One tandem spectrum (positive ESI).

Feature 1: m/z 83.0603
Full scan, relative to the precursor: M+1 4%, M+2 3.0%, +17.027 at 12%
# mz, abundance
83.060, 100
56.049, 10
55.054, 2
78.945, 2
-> The ion is C4H7N2+. May be an in-source fragment. (p = 1.00). Observed at 454 s. Energy setting: 35.
Peak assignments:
m/z 56.049 C3H6N+
m/z 83.060 C4H7N2+ precursor

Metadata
Species: Homo sapiens
Instrument: Thermo Orbitrap Fusion Lumos Tribrid
Sample metadata: material: pre-infusion CD19 CAR-T cells; clinical group: leukemia; method: HILIC positive mode; sample source: CAR-T cells; outcome: Short term responders
Title: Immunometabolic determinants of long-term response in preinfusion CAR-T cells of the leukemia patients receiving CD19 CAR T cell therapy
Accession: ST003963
